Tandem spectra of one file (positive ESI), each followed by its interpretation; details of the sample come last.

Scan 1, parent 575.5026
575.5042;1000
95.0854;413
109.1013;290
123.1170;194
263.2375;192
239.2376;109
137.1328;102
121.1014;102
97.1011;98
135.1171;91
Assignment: The ion is C37H67O4+. Retention 27.3 min.
Peak assignments: 95.0854 C7H11+ | 97.1011 C7H13+ | 109.1013 C8H13+ | 121.1014 C9H13+ | 123.1170 C9H15+ | 135.1171 C10H15+ | 137.1328 C10H17+ | 239.2376 C16H31O+ | 263.2375 C18H31O+ | 575.5042 C37H67O4+ (precursor)

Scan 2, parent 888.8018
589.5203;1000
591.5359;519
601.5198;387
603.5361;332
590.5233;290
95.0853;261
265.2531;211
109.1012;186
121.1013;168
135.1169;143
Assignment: [M+NH4]+ of TG 53:3, C56H102O6 (rule-based lipid annotation). Sum composition; the individual chains are not resolved. Retention 27.9 min.
Peak assignments: 95.0853 C7H11+ | 109.1012 C8H13+ | 121.1013 C9H13+ | 135.1169 C10H15+ | 265.2531 C18H33O+ | 589.5203 C38H69O4+ | 591.5359 C38H71O4+ | 601.5198 C39H69O4+ | 603.5361 C39H71O4+

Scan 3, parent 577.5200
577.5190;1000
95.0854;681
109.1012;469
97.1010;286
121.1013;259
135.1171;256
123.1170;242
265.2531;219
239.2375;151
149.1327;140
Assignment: The ion is C37H69O4+. Retention 27.8 min.
Peak assignments: 95.0854 C7H11+ | 97.1010 C7H13+ | 109.1012 C8H13+ | 121.1013 C9H13+ | 123.1170 C9H15+ | 135.1171 C10H15+ | 149.1327 C11H17+ | 239.2375 C16H31O+ | 265.2531 C18H33O+ | 577.5190 C37H69O4+ (precursor)

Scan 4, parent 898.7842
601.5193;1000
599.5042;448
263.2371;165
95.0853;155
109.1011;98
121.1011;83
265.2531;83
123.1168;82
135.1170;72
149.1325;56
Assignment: Lipid: TG 54:5 (C57H100O6, [M+NH4]+). Retention 27.3 min.
Peak assignments: 95.0853 C7H11+ | 109.1011 C8H13+ | 121.1011 C9H13+ | 123.1168 C9H15+ | 135.1170 C10H15+ | 149.1325 C11H17+ | 263.2371 C18H31O+ | 265.2531 C18H33O+ | 599.5042 C39H67O4+ | 601.5193 C39H69O4+

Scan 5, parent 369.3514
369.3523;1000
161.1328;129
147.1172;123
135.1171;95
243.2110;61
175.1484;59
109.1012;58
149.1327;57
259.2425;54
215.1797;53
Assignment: The ion is C27H45+. Likely class: Steroids and steroid derivatives. Retention 28.0 min.
Peak assignments: 109.1012 C8H13+ | 135.1171 C10H15+ | 147.1172 C11H15+ | 149.1327 C11H17+ | 161.1328 C12H17+ | 175.1484 C13H19+ | 215.1797 C16H23+ | 243.2110 C18H27+ | 259.2425 C19H31+ | 369.3523 C27H45+ (precursor)

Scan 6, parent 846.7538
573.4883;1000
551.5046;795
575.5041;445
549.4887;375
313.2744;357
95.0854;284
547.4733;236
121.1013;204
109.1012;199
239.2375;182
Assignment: triacylglycerol; TG 50:3; C53H96O6; [M+NH4]+. Retention 27.5 min.
Peak assignments: 95.0854 C7H11+ | 109.1012 C8H13+ | 121.1013 C9H13+ | 239.2375 C16H31O+ | 313.2744 C19H37O3+ | 547.4733 C35H63O4+ | 549.4887 C35H65O4+ | 551.5046 C35H67O4+ | 573.4883 C37H65O4+ | 575.5041 C37H67O4+

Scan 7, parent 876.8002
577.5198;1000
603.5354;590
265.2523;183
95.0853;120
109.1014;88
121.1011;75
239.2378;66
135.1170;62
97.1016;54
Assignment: triacylglycerol; TG 52:2; C55H102O6; [M+NH4]+. Retention 28.3 min.
Peak assignments: 95.0853 C7H11+ | 97.1016 C7H13+ | 109.1014 C8H13+ | 121.1011 C9H13+ | 135.1170 C10H15+ | 239.2378 C16H31O+ | 265.2523 C18H33O+ | 577.5198 C37H69O4+ | 603.5354 C39H71O4+

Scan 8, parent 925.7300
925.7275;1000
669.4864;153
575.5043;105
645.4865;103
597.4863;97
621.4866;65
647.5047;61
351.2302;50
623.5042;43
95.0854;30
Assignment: C59H98NaO6+; most likely C59H98O6 as [M+Na]+. No structure assigned. Retention 27.1 min.
Peak assignments: 95.0854 C7H11+ | 351.2302 C22H32NaO2+ | 669.4864 C43H66NaO4+ | 925.7275 C59H98NaO6+ (precursor)

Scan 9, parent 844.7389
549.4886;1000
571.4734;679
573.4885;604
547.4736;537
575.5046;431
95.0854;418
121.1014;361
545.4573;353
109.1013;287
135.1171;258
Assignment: Level 3: TG 50:4 | C53H94O6 | [M+NH4]+. Sum composition; the individual chains are not resolved. Retention 27.0 min.
Peak assignments: 95.0854 C7H11+ | 109.1013 C8H13+ | 121.1014 C9H13+ | 135.1171 C10H15+ | 545.4573 C35H61O4+ | 547.4736 C35H63O4+ | 549.4886 C35H65O4+ | 571.4734 C37H63O4+ | 573.4885 C37H65O4+ | 575.5046 C37H67O4+

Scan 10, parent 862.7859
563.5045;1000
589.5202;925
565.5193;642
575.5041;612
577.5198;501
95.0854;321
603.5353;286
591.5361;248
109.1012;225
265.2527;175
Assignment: Lipid: TG 51:2 (C54H100O6, [M+NH4]+). Retention 28.1 min.
Peak assignments: 95.0854 C7H11+ | 109.1012 C8H13+ | 265.2527 C18H33O+ | 563.5045 C36H67O4+ | 565.5193 C36H69O4+ | 575.5041 C37H67O4+ | 577.5198 C37H69O4+ | 589.5202 C38H69O4+ | 591.5361 C38H71O4+ | 603.5353 C39H71O4+

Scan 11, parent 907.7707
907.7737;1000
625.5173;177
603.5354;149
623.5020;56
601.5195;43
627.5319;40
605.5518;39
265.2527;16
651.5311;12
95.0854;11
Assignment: C57H104NaO6+; most likely C57H104O6 as [M+Na]+. No structure assigned. Likely class: Glycerolipids. Retention 28.3 min.
Peak assignments: 95.0854 C7H11+ | 265.2527 C18H33O+ | 605.5518 C39H73O4+ | 623.5020 C39H68NaO4+ | 651.5311 C41H72NaO4+ | 907.7737 C57H104NaO6+ (precursor)

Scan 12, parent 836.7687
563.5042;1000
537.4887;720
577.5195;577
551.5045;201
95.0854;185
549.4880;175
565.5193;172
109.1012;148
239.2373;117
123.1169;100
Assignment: Level 3: TG 49:1 | C52H98O6 | [M+NH4]+. Sum composition; the individual chains are not resolved. Retention 28.0 min.
Peak assignments: 95.0854 C7H11+ | 109.1012 C8H13+ | 123.1169 C9H15+ | 239.2373 C16H31O+ | 537.4887 C34H65O4+ | 549.4880 C35H65O4+ | 551.5045 C35H67O4+ | 563.5042 C36H67O4+ | 565.5193 C36H69O4+ | 577.5195 C37H69O4+

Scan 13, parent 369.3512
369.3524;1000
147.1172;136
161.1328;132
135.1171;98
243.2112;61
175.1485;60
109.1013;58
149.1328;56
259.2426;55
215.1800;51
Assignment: The ion is C27H45+. Retention 27.9 min.
Peak assignments: 109.1013 C8H13+ | 135.1171 C10H15+ | 147.1172 C11H15+ | 149.1328 C11H17+ | 161.1328 C12H17+ | 175.1485 C13H19+ | 215.1800 C16H23+ | 243.2112 C18H27+ | 259.2426 C19H31+ | 369.3524 C27H45+ (precursor)

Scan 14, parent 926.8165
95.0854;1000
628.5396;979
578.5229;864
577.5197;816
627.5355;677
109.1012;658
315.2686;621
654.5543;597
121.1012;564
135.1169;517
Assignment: triacylglycerol; TG 56:5; C59H104O6; [M+NH4]+. Only the total of carbons and double bonds is known. Retention 27.9 min.
Peak assignments: 95.0854 C7H11+ | 109.1012 C8H13+ | 121.1012 C9H13+ | 135.1169 C10H15+ | 315.2686 C22H35O+ | 577.5197 C37H69O4+ | 627.5355 C41H71O4+

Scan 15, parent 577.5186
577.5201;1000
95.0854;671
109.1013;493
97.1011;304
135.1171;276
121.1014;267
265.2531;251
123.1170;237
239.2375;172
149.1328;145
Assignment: The ion is C37H69O4+. Retention 28.2 min.
Peak assignments: 95.0854 C7H11+ | 97.1011 C7H13+ | 109.1013 C8H13+ | 121.1014 C9H13+ | 123.1170 C9H15+ | 135.1171 C10H15+ | 149.1328 C11H17+ | 239.2375 C16H31O+ | 265.2531 C18H33O+ | 577.5201 C37H69O4+ (precursor)

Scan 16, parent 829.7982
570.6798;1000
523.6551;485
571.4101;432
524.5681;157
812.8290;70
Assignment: Unassigned. Retention 27.6 min.

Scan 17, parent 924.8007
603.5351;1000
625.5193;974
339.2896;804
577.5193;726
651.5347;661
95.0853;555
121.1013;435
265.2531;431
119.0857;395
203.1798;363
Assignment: Lipid: TG 56:6 (C59H102O6, [M+NH4]+). Retention 27.6 min.
Peak assignments: 95.0853 C7H11+ | 119.0857 C9H11+ | 121.1013 C9H13+ | 203.1798 C15H23+ | 265.2531 C18H33O+ | 339.2896 C21H39O3+ | 577.5193 C37H69O4+ | 603.5351 C39H71O4+ | 625.5193 C41H69O4+ | 651.5347 C43H71O4+

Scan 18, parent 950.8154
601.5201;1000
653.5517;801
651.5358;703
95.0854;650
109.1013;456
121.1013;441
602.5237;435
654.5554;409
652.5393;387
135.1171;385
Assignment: triacylglycerol; TG 58:7; C61H104O6; [M+NH4]+. Retention 27.5 min.
Peak assignments: 95.0854 C7H11+ | 109.1013 C8H13+ | 121.1013 C9H13+ | 135.1171 C10H15+ | 601.5201 C39H69O4+ | 651.5358 C43H71O4+ | 653.5517 C43H73O4+ | 654.5554 C43H74O4+•

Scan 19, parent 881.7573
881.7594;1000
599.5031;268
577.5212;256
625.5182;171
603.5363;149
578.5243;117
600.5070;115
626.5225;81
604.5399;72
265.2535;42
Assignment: C55H102NaO6+; most likely C55H102O6 as [M+Na]+. No structure assigned. Retention 28.1 min.
Peak assignments: 265.2535 C18H33O+ | 577.5212 C37H69O4+ | 603.5363 C39H71O4+ | 625.5182 C39H70NaO4+ | 881.7594 C55H102NaO6+ (precursor)

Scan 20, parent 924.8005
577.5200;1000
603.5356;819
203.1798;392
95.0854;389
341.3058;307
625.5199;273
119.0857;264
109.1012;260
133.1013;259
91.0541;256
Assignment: [M+NH4]+ of TG 56:6, C59H102O6 (rule-based lipid annotation). Retention 27.8 min.
Peak assignments: 91.0541 C7H7+ | 95.0854 C7H11+ | 109.1012 C8H13+ | 119.0857 C9H11+ | 133.1013 C10H13+ | 203.1798 C15H23+ | 341.3058 C21H41O3+ | 577.5200 C37H69O4+ | 603.5356 C39H71O4+ | 625.5199 C41H69O4+

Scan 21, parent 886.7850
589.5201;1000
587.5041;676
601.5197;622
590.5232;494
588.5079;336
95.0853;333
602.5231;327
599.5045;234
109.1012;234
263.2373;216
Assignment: triacylglycerol; TG 53:4; C56H100O6; [M+NH4]+. Retention 27.5 min.
Peak assignments: 95.0853 C7H11+ | 109.1012 C8H13+ | 263.2373 C18H31O+ | 587.5041 C38H67O4+ | 589.5201 C38H69O4+ | 599.5045 C39H67O4+ | 601.5197 C39H69O4+

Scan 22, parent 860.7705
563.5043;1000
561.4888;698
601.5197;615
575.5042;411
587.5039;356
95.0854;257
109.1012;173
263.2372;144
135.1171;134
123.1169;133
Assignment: Level 3: TG 51:3 | C54H98O6 | [M+NH4]+. Retention 27.5 min.
Peak assignments: 95.0854 C7H11+ | 109.1012 C8H13+ | 123.1169 C9H15+ | 135.1171 C10H15+ | 263.2372 C18H31O+ | 561.4888 C36H65O4+ | 563.5043 C36H67O4+ | 575.5042 C37H67O4+ | 587.5039 C38H67O4+ | 601.5197 C39H69O4+

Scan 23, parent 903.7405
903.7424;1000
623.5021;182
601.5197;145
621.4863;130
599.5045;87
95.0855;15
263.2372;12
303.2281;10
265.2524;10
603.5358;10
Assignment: C57H100NaO6+; most likely C57H100O6 as [M+Na]+. No structure assigned. Retention 27.4 min.
Peak assignments: 95.0855 C7H11+ | 263.2372 C18H31O+ | 265.2524 C18H33O+ | 303.2281 C18H32NaO2+ | 903.7424 C57H100NaO6+ (precursor)

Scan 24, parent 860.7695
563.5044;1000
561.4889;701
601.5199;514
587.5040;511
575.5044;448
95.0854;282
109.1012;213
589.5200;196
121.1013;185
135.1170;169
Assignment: triacylglycerol; TG 51:3; C54H98O6; [M+NH4]+. Sum composition; the individual chains are not resolved. Retention 27.6 min.
Peak assignments: 95.0854 C7H11+ | 109.1012 C8H13+ | 121.1013 C9H13+ | 135.1170 C10H15+ | 561.4889 C36H65O4+ | 563.5044 C36H67O4+ | 575.5044 C37H67O4+ | 587.5040 C38H67O4+ | 589.5200 C38H69O4+ | 601.5199 C39H69O4+

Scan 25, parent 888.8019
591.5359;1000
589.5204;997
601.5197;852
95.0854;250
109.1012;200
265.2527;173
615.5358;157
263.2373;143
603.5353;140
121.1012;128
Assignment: [M+NH4]+ of TG 53:3, C56H102O6 (rule-based lipid annotation). Sum composition; the individual chains are not resolved. Retention 28.1 min.
Peak assignments: 95.0854 C7H11+ | 109.1012 C8H13+ | 121.1012 C9H13+ | 263.2373 C18H31O+ | 265.2527 C18H33O+ | 589.5204 C38H69O4+ | 591.5359 C38H71O4+ | 601.5197 C39H69O4+ | 603.5353 C39H71O4+ | 615.5358 C40H71O4+

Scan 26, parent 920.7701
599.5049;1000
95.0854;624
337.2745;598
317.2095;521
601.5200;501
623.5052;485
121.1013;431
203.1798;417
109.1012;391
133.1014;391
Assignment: Lipid: TG 56:8 (C59H98O6, [M+NH4]+). Retention 26.8 min.
Peak assignments: 95.0854 C7H11+ | 109.1012 C8H13+ | 121.1013 C9H13+ | 133.1014 C10H13+ | 203.1798 C15H23+ | 337.2745 C21H37O3+ | 599.5049 C39H67O4+ | 601.5200 C39H69O4+ | 623.5052 C41H67O4+

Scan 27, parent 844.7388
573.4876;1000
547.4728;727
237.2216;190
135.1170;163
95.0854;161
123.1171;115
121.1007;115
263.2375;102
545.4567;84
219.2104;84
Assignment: Lipid: TG 50:4 (C53H94O6, [M+NH4]+). Retention 26.7 min.
Peak assignments: 95.0854 C7H11+ | 121.1007 C9H13+ | 123.1171 C9H15+ | 135.1170 C10H15+ | 219.2104 C16H27+ | 237.2216 C16H29O+ | 263.2375 C18H31O+ | 545.4567 C35H61O4+ | 547.4728 C35H63O4+ | 573.4876 C37H65O4+

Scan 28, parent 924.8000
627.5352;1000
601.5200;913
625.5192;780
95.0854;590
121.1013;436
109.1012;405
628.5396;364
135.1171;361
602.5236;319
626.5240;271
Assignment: triacylglycerol; TG 56:6; C59H102O6; [M+NH4]+. Only the total of carbons and double bonds is known. Retention 27.5 min.
Peak assignments: 95.0854 C7H11+ | 109.1012 C8H13+ | 121.1013 C9H13+ | 135.1171 C10H15+ | 601.5200 C39H69O4+ | 625.5192 C41H69O4+ | 627.5352 C41H71O4+

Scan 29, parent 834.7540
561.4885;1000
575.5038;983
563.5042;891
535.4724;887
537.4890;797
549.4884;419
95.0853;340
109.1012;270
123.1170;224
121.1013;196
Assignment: [M+NH4]+ of TG 49:2, C52H96O6 (rule-based lipid annotation). Retention 27.5 min.
Peak assignments: 95.0853 C7H11+ | 109.1012 C8H13+ | 121.1013 C9H13+ | 123.1170 C9H15+ | 535.4724 C34H63O4+ | 537.4890 C34H65O4+ | 549.4884 C35H65O4+ | 561.4885 C36H65O4+ | 563.5042 C36H67O4+ | 575.5038 C37H67O4+

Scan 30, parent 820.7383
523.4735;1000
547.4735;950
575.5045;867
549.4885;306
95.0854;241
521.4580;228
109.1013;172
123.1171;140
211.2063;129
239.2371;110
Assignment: triacylglycerol; TG 48:2; C51H94O6; [M+NH4]+. Retention 27.3 min.
Peak assignments: 95.0854 C7H11+ | 109.1013 C8H13+ | 123.1171 C9H15+ | 211.2063 C14H27O+ | 239.2371 C16H31O+ | 521.4580 C33H61O4+ | 523.4735 C33H63O4+ | 547.4735 C35H63O4+ | 549.4885 C35H65O4+ | 575.5045 C37H67O4+

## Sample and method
Sample origin: Homo sapiens
MS platform: LTQ Velos ETD
Preparation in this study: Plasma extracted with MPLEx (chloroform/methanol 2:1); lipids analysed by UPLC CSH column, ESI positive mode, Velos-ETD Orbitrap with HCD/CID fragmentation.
Run details: material: blood plasma; method: LC-MS/MS lipidomics, positive mode
Dataset: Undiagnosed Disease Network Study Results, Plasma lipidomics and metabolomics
